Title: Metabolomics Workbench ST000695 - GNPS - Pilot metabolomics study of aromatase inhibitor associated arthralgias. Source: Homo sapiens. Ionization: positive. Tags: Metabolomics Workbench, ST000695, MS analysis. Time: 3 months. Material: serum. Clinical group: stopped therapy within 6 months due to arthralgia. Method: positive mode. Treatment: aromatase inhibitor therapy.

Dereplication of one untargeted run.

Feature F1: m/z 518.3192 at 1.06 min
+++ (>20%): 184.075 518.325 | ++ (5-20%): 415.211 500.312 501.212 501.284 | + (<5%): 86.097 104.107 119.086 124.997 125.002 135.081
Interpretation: Lipid: LPC 18:3 (C26H48NO7P, [M+H]+).
Annotated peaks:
- m/z 518.325 precursor
- m/z 500.312 C26H47NO6P+ loss of H2O
- m/z 415.211 C20H34NO6P+•
- m/z 135.081 C9H11O+
- m/z 119.086 C9H11+
- m/z 104.107 C5H14NO+

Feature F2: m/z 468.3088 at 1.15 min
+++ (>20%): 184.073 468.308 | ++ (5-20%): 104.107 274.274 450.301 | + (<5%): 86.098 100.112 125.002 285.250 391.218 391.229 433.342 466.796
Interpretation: Ion formula C22H47NO7P+; adduct and structure open. Class: Glycerophospholipids. Confidence 1.00.
Annotated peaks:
- m/z 468.308 precursor
- m/z 450.301 C22H45NO6P+ loss of H2O
- m/z 274.274 C16H36NO2+
- m/z 184.073 C5H15NO4P+
- m/z 104.107 C5H14NO+
- m/z 100.112 C6H14N+

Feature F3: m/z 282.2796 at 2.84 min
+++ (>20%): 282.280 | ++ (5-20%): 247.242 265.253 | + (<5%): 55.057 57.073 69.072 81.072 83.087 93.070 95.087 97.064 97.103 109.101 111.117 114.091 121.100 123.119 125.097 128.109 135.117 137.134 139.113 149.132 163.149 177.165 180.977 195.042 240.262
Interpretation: Lipid FA 18:1 amide (C18H35NO, [M+H]+); chains and positions are not fixed. Confidence 0.90.
Annotated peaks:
- m/z 282.280 precursor
- m/z 265.253 C18H33O+ loss of NH3
- m/z 247.242 C18H31+ loss of H2O + NH3
- m/z 149.132 C11H17+
- m/z 139.113 C9H15O+
- m/z 137.134 C10H17+
- m/z 135.117 C10H15+
- m/z 125.097 C8H13O+
- m/z 121.100 C9H13+
- m/z 114.091 C6H12NO+
- m/z 111.117 C8H15+
- m/z 109.101 C8H13+
- m/z 97.103 C7H13+
- m/z 97.064 C6H9O+
- m/z 95.087 C7H11+
- m/z 93.070 C7H9+

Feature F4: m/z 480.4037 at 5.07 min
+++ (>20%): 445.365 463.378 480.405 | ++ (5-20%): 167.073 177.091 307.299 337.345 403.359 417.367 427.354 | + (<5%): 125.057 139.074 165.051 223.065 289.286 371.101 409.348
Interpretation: Ion C29H54NO4+, likely [M+NH4]+ of C29H50O4; structure open. Confidence 0.97.
Annotated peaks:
- m/z 480.405 precursor
- m/z 463.378 C29H51O4+ loss of NH3
- m/z 403.359 C27H47O2+ loss of C2H7NO2
- m/z 337.345 C23H45O+
- m/z 307.299 C21H39O+
- m/z 177.091 C11H13O2+
- m/z 139.074 C8H11O2+
Possible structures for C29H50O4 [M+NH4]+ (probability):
- CC1=C(CCC(C)(O)CCCC(C)CCCC(C)CCCC(C)C)C(=O)C2(C)OC2(C)C1=O: 0.16
- Alpha-Tocospiro A, CC(=O)C1(O)C(C)=C(C)C(=O)C12CCC(C)(CCCC(C)CCCC(C)CCCC(C)C)O2: 0.15
- CC1=C(C)C(=O)C2(CCC(C)(O)CCCC(C)CCCC(C)CCCC(C)C)OC2(C)C1=O: 0.10
- CC1=C2CCC(C)(CCCC(C)CCCC(C)CCCC(C)C)OC23OC3(C)C(C)(O)C1=O: 0.07
- CC(=O)C12OC(C)(CCCC(C)CCCC(C)CCCC(C)C)CCC1(O)C(=O)C(C)=C2C: 0.05
- not listed: 0.47

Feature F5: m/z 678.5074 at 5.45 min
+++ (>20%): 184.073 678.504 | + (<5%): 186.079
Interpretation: Level 3: PC 28:0 | C36H72NO8P | [M+H]+.
Annotated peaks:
- m/z 678.504 precursor
- m/z 184.073 C5H15NO4P+

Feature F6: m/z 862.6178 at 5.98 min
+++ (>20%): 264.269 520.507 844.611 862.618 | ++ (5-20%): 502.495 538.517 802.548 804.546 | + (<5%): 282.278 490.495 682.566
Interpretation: Level 4: C46H87NO13 | [M+H]+.
Annotated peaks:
- m/z 862.618 precursor
- m/z 844.611 C46H86NO12+ loss of H2O
- m/z 804.546 C42H78NO13+ loss of C4H10
- m/z 802.548 C43H78O13+•
- m/z 682.566 C40H76NO7+
- m/z 538.517 C34H68NO3+
- m/z 520.507 C34H66NO2+
- m/z 264.269 C18H34N+

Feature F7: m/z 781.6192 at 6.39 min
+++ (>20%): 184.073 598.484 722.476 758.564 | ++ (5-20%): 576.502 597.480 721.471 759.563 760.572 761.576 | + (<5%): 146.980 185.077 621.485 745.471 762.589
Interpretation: Ion formula C43H87N2NaO6P+; adduct and structure open. Class: Sphingolipids. This ion alone may not settle the call. Confidence 0.94.

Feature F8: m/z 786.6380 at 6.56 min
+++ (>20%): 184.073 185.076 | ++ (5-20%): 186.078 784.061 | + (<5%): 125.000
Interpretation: The ion is best explained as C45H89NO7P+.
Annotated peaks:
- m/z 184.073 C5H15NO4P+

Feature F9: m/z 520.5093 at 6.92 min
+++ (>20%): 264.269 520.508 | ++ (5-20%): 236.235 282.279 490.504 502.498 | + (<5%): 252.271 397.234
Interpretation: Ion formula C34H66NO2+; adduct and structure open. Class: Sphingolipids. Confidence 1.00.
Annotated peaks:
- m/z 520.508 precursor
- m/z 502.498 C34H64NO+ loss of H2O
- m/z 282.279 C18H36NO+
- m/z 264.269 C18H34N+
- m/z 252.271 C17H34N+

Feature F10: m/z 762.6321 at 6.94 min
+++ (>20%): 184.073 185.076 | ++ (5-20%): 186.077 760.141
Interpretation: ether phosphatidylcholine; PC O-35:0; C43H88NO7P; [M+H]+.
Annotated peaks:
- m/z 184.073 C5H15NO4P+

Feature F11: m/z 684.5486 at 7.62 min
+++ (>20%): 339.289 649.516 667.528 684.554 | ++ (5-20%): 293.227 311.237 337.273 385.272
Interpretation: Ion C43H74NO5+, likely [M+NH4]+ of C43H70O5; structure open. Class: Glycerolipids. Confidence 0.98.
Annotated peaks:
- m/z 684.554 precursor
- m/z 667.528 C43H71O5+ loss of NH3
- m/z 649.516 C43H69O4+ loss of H2O + NH3
- m/z 385.272 C25H37O3+
- m/z 339.289 C21H39O3+
- m/z 337.273 C21H37O3+
- m/z 311.237 C22H31O+
- m/z 293.227 C22H29+

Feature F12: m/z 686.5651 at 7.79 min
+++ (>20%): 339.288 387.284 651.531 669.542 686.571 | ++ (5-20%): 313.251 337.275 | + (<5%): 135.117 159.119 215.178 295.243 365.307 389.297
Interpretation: Ion C43H76NO5+, likely [M+NH4]+ of C43H72O5; structure open. Class: Glycerolipids. Confidence 0.99.
Annotated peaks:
- m/z 686.571 precursor
- m/z 669.542 C43H73O5+ loss of NH3
- m/z 651.531 C43H71O4+ loss of H2O + NH3
- m/z 339.288 C21H39O3+
- m/z 337.275 C21H37O3+
- m/z 313.251 C22H33O+
- m/z 295.243 C22H31+
